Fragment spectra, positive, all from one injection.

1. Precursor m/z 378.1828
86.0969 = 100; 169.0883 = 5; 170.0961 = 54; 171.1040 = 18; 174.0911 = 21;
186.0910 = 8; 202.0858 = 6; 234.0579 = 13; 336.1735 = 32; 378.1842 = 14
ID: Ion C19H28N3O3S+, likely [M+H]+ of C19H27N3O3S; structure open. Likely class: Naphthalenes. Confidence 0.98. Eluted at 869 s.
Structure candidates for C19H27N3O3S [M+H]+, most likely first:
- 0.21 CC(=O)NCCCCCNS(=O)(=O)c1cccc2c(N(C)C)cccc12 (in silico)
- 0.79 other
Peak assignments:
- 86.0969 C5H12N+
- 170.0961 C12H12N+
- 171.1040 C12H13N+•
- 174.0911 C11H12NO+
- 186.0910 C12H12NO+
- 202.0858 C12H12NO2+
- 378.1842 precursor

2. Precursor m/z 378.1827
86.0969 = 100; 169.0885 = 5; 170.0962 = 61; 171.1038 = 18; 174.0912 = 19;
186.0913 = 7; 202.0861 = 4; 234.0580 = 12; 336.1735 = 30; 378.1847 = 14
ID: Ion C19H28N3O3S+, likely [M+H]+ of C19H27N3O3S; structure open. Likely class: Naphthalenes. Confidence 0.98. Eluted at 869 s.
Structure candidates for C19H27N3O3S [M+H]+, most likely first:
- 0.21 CC(=O)NCCCCCNS(=O)(=O)c1cccc2c(N(C)C)cccc12 (in silico)
- 0.79 other
Peak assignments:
- 86.0969 C5H12N+
- 170.0962 C12H12N+
- 171.1038 C12H13N+•
- 174.0912 C11H12NO+
- 186.0913 C12H12NO+
- 202.0861 C12H12NO2+
- 234.0580 C12H12NO2S+
- 378.1847 precursor

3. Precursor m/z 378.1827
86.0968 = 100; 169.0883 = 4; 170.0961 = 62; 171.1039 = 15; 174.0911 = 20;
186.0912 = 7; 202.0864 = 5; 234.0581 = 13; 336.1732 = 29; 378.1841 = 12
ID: Ion C19H28N3O3S+, likely [M+H]+ of C19H27N3O3S; structure open. Likely class: Naphthalenes. Confidence 0.98. Eluted at 871 s.
Structure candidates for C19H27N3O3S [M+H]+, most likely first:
- 0.21 CC(=O)NCCCCCNS(=O)(=O)c1cccc2c(N(C)C)cccc12 (in silico)
- 0.79 other
Peak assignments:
- 86.0968 C5H12N+
- 170.0961 C12H12N+
- 171.1039 C12H13N+•
- 174.0911 C11H12NO+
- 186.0912 C12H12NO+
- 202.0864 C12H12NO2+
- 234.0581 C12H12NO2S+
- 378.1841 precursor

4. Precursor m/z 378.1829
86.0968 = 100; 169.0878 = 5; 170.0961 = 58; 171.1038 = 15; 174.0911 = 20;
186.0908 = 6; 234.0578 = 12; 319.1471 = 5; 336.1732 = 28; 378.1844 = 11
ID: Ion C19H28N3O3S+, likely [M+H]+ of C19H27N3O3S; structure open. Likely class: Naphthalenes. Confidence 0.98. Eluted at 871 s.
Structure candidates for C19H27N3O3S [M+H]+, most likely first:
- 0.21 CC(=O)NCCCCCNS(=O)(=O)c1cccc2c(N(C)C)cccc12 (in silico)
- 0.79 other
Peak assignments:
- 86.0968 C5H12N+
- 170.0961 C12H12N+
- 171.1038 C12H13N+•
- 174.0911 C11H12NO+
- 186.0908 C12H12NO+
- 378.1844 precursor

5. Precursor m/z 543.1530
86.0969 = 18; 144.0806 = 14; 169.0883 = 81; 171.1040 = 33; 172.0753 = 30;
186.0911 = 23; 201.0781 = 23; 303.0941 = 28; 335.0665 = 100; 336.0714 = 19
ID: Ion C24H22F3N8O2S+; neutral C24H21F3N8O2S, RDBE 17; structure open. Eluted at 871 s.
Peak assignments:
- 86.0969 C5H12N+
- 144.0806 C10H10N+
- 169.0883 C7H10FN4+
- 171.1040 C7H12FN4+

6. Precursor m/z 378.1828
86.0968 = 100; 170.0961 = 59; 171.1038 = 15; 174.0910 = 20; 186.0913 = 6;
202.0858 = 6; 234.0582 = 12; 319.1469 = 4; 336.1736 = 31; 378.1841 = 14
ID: Ion C19H28N3O3S+, likely [M+H]+ of C19H27N3O3S; structure open. Likely class: Naphthalenes. Confidence 0.98. Eluted at 873 s.
Structure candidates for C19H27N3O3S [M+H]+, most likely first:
- 0.21 CC(=O)NCCCCCNS(=O)(=O)c1cccc2c(N(C)C)cccc12 (in silico)
- 0.79 other
Peak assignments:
- 86.0968 C5H12N+
- 170.0961 C12H12N+
- 171.1038 C12H13N+•
- 174.0910 C11H12NO+
- 186.0913 C12H12NO+
- 202.0858 C12H12NO2+
- 234.0582 C12H12NO2S+
- 378.1841 precursor

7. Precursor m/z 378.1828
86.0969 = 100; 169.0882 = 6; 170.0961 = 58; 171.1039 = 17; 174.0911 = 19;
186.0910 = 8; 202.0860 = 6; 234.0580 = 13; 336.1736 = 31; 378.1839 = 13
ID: Ion C19H28N3O3S+, likely [M+H]+ of C19H27N3O3S; structure open. Likely class: Naphthalenes. Confidence 0.98. Eluted at 870 s.
Structure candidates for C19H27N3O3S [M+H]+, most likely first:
- 0.21 CC(=O)NCCCCCNS(=O)(=O)c1cccc2c(N(C)C)cccc12 (in silico)
- 0.79 other
Peak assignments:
- 86.0969 C5H12N+
- 170.0961 C12H12N+
- 171.1039 C12H13N+•
- 174.0911 C11H12NO+
- 186.0910 C12H12NO+
- 202.0860 C12H12NO2+
- 234.0580 C12H12NO2S+
- 378.1839 precursor

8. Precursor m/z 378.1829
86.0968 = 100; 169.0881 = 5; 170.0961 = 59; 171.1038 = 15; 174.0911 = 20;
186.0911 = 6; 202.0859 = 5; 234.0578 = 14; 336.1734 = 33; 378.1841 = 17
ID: Ion C19H28N3O3S+, likely [M+H]+ of C19H27N3O3S; structure open. Likely class: Naphthalenes. Confidence 0.98. Eluted at 872 s.
Structure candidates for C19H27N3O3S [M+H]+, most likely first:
- 0.21 CC(=O)NCCCCCNS(=O)(=O)c1cccc2c(N(C)C)cccc12 (in silico)
- 0.79 other
Peak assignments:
- 86.0968 C5H12N+
- 170.0961 C12H12N+
- 171.1038 C12H13N+•
- 174.0911 C11H12NO+
- 186.0911 C12H12NO+
- 202.0859 C12H12NO2+
- 378.1841 precursor

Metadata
Source given for the study: environmental samples
Sample metadata: method: carboxylic derivatization
Dataset: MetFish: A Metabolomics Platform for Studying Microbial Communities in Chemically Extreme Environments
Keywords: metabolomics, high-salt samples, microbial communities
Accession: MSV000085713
